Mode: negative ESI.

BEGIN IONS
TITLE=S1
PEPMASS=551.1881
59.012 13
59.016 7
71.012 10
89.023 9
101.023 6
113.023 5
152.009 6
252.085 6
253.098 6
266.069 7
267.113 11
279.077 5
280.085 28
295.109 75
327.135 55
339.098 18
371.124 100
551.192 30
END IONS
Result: Unknown. Energy setting: 27.5.

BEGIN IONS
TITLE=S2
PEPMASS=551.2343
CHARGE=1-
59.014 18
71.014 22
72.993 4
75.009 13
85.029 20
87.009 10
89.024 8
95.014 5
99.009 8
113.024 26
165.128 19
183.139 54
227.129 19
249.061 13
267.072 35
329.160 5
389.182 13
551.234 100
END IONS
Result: C24H39O14-; most likely C24H40O14 as [M-H]-. No structure assigned. Energy setting: 27.5.

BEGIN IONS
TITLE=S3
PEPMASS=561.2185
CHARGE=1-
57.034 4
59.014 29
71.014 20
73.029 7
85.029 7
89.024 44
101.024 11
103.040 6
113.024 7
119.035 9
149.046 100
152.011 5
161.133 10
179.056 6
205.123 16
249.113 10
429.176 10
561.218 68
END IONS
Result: The ion is C25H37O14-. Energy setting: 27.5.

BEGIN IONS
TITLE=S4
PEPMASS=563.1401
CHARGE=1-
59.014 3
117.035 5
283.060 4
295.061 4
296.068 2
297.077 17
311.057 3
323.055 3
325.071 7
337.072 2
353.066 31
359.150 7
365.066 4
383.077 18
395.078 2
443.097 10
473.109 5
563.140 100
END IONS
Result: O=c1cc(-c2ccc(O)cc2)oc2c(C3OC(CO)C(O)C(O)C3O)c(O)c(C3OC(CO)C(O)C3O)c(O)c12 or a close isomer (C26H28O14, [M-H]-). Energy setting: 27.5.
Possible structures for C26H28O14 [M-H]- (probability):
Schaftoside, O=c1cc(-c2ccc(O)cc2)oc2c(C3OCC(O)C(O)C3O)c(O)c(C3OC(CO)C(O)C(O)C3O)c(O)c12 14%
Isoschaftoside, O=c1cc(-c2ccc(O)cc2)oc2c(C3OC(CO)C(O)C(O)C3O)c(O)c(C3OCC(O)C(O)C3O)c(O)c12 11%
Apigenin 6-C-glucoside 8-C-arabinoside, O=c1cc(-c2ccc(O)cc2)oc2c(C3OC(CO)C(O)C3O)c(O)c(C3OC(CO)C(O)C(O)C3O)c(O)c12 5%
O=c1cc(-c2ccc(O)cc2)oc2c(C3OC(CO)C(O)C(O)C3O)c(O)c(C3OC(CO)C(O)C3O)c(O)c12 3%
other 67%

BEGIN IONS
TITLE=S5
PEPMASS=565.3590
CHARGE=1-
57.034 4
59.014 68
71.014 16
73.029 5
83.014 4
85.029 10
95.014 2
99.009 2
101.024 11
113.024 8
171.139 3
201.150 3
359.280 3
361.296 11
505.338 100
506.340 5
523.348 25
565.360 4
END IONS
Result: The ion is C28H53O11-. Likely class: Fatty Acyls. Energy setting: 27.5.

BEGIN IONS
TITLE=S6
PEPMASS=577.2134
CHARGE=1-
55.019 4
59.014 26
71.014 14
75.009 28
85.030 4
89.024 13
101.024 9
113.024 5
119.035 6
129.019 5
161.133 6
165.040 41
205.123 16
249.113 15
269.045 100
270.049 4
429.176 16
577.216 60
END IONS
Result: C25H37O15-; most likely C25H38O15 as [M-H]-. No structure assigned. Energy setting: 27.5.

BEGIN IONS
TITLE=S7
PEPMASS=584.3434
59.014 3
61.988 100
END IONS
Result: No confident match or formula. Energy setting: 27.5.

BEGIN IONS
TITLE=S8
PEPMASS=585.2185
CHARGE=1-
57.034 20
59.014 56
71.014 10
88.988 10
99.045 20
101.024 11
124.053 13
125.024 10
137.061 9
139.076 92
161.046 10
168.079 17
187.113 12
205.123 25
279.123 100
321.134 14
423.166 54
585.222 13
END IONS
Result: C27H37O14-; most likely C27H38O14 as [M-H]-. No structure assigned. Energy setting: 27.5.

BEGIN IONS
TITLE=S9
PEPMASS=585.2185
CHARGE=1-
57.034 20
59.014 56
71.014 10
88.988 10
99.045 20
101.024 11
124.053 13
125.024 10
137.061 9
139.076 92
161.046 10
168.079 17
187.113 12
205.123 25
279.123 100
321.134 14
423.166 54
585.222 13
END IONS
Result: Assigned ions: 423.166 C21H27O9-, 279.123 C15H19O5-, 139.076 C8H11O2-, 59.014 C2H3O2-. C27H37O14-; most likely C27H38O14 as [M-H]-. No structure assigned. Energy setting: 27.5.

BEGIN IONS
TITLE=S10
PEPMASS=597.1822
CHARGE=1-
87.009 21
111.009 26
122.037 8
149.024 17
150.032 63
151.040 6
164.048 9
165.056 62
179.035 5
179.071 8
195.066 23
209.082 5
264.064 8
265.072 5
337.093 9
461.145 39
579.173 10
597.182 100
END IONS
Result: The ion is C27H33O15-. Energy setting: 27.5.

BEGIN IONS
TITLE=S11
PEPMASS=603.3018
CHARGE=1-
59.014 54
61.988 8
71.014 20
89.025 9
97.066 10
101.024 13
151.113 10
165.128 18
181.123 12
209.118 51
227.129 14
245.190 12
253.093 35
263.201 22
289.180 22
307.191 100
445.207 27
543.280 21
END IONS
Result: Main product ions: 307.191 C18H27O4-, 209.118 C12H17O3-, 59.014 C2H3O2-. The ion is C29H47O13-. Energy setting: 27.5.

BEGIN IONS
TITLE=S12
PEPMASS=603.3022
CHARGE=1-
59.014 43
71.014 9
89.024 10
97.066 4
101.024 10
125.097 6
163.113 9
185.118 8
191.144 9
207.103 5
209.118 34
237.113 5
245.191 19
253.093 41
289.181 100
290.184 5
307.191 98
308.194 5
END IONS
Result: Peaks explained: 307.191 C18H27O4-, 289.181 C18H25O3-. The ion is C29H47O13-. Energy setting: 27.5.

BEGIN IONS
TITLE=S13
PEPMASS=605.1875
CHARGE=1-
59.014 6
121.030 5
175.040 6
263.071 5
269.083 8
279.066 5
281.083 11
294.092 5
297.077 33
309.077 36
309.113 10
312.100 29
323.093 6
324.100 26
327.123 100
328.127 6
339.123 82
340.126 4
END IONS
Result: C29H33O14-; most likely C29H34O14 as [M-H]-. No structure assigned. Energy setting: 27.5.

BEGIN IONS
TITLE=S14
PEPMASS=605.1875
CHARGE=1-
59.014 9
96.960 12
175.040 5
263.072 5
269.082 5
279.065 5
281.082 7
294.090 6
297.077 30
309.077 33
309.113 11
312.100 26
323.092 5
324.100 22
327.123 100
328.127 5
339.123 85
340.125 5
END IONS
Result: Assigned ions: 339.123 C20H19O5-, 327.123 C19H19O5-. C29H33O14-; most likely C29H34O14 as [M-H]-. No structure assigned. Energy setting: 27.5.

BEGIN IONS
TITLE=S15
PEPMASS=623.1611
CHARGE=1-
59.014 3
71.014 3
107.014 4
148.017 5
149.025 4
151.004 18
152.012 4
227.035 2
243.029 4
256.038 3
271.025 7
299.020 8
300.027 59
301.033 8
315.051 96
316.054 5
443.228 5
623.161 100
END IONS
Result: C28H31O16-; most likely C28H32O16 as [M-H]-. No structure assigned. Energy setting: 27.5.

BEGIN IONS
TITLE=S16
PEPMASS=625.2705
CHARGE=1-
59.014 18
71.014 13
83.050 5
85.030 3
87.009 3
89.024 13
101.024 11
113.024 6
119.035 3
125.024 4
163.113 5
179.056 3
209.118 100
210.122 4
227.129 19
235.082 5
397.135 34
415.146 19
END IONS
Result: C27H45O16-; most likely C27H46O16 as [M-H]-. No structure assigned. Energy setting: 27.5.

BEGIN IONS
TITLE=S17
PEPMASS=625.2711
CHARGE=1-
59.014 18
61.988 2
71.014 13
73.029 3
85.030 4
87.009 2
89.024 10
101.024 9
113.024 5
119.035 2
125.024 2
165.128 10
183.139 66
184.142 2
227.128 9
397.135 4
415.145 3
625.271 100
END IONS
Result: Main product ions: 183.139 C11H19O2-, 165.128 C11H17O-, 101.024 C4H5O3-, 89.024 C3H5O3-, 71.014 C3H3O2-, 59.014 C2H3O2-. The ion is C27H45O16-. Energy setting: 27.5.

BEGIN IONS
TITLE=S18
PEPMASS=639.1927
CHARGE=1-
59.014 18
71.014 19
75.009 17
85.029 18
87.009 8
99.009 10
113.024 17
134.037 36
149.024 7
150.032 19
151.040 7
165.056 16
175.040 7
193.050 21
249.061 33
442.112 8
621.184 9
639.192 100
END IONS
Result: C29H35O16-; most likely C29H36O16 as [M-H]-. No structure assigned. Likely class: Lignan glycosides. Energy setting: 27.5.
Possible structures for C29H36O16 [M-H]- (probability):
COc1cc(C(O)C(CO)Oc2ccc(C=CC(=O)OCC(O)COC3OC(C(=O)O)C(O)C(O)C3O)cc2OC)ccc1O 43%
other 57%

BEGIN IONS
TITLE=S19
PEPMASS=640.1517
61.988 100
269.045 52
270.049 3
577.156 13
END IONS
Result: Unknown. Energy setting: 27.5.

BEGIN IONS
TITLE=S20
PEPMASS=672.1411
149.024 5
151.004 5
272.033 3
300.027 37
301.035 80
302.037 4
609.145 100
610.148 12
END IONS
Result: No confident match or formula. Energy setting: 27.5.

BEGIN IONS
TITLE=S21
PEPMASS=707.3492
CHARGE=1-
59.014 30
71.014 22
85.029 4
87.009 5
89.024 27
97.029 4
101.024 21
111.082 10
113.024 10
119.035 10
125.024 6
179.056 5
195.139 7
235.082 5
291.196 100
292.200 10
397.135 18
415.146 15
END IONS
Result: Best ion formula, uncertain: C33H55O16-. Energy setting: 27.5.

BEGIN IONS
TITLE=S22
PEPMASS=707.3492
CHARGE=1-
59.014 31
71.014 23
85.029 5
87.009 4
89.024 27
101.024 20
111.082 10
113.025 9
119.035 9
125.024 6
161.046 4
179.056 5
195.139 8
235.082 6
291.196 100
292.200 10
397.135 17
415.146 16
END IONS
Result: Assigned ions: 397.135 C15H25O12-, 291.196 C18H27O3-, 101.024 C4H5O3-, 89.024 C3H5O3-, 71.014 C3H3O2-, 59.014 C2H3O2-. Best ion formula, uncertain: C33H55O16-. Energy setting: 27.5.

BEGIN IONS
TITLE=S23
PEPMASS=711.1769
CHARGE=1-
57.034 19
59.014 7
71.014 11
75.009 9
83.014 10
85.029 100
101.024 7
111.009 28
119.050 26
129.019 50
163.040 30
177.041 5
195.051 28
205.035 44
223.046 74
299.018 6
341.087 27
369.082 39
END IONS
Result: Fragments: 223.046 C7H11O8-, 85.029 C4H5O2-. The ion is C31H35O19-. Energy setting: 27.5.

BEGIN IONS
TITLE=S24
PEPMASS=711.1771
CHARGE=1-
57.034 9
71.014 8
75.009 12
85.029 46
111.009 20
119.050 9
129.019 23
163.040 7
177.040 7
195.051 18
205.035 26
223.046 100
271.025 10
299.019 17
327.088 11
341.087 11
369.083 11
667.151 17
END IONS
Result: C31H35O19-; most likely C31H36O19 as [M-H]-. No structure assigned. Energy setting: 27.5.

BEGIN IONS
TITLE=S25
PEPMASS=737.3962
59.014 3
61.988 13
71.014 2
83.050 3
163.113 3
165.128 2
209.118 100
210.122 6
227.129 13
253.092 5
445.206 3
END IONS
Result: No confident match or formula. Energy setting: 27.5.

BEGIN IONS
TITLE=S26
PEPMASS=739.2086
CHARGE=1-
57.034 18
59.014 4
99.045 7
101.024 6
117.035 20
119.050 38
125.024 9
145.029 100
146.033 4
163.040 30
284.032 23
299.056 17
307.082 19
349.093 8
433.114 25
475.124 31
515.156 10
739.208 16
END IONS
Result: C33H39O19-; most likely C33H40O19 as [M-H]-. No structure assigned. Energy setting: 27.5.

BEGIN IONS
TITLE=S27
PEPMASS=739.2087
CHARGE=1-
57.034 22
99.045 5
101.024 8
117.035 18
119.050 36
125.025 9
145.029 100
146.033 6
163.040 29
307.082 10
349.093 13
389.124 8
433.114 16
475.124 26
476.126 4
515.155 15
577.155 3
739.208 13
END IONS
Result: Main product ions: 163.040 C9H7O3-, 145.029 C9H5O2-, 119.050 C8H7O-. C33H39O19-; most likely C33H40O19 as [M-H]-. No structure assigned. Energy setting: 27.5.

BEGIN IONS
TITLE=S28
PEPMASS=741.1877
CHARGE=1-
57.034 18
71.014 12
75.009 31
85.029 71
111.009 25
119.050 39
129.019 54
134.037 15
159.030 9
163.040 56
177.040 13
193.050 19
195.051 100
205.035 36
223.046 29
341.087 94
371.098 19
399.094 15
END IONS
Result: Fragment formulas: 341.087 C15H17O9-, 195.051 C6H11O7-, 85.029 C4H5O2-. The ion is C32H37O20-. Energy setting: 27.5.

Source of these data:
Organism listed for the study: Robinia pseudoacacia
Instrument: Q Exactive
Data set: Reference metabolome of Robinia pseudoacacia, several tissues, redundant spectra removed
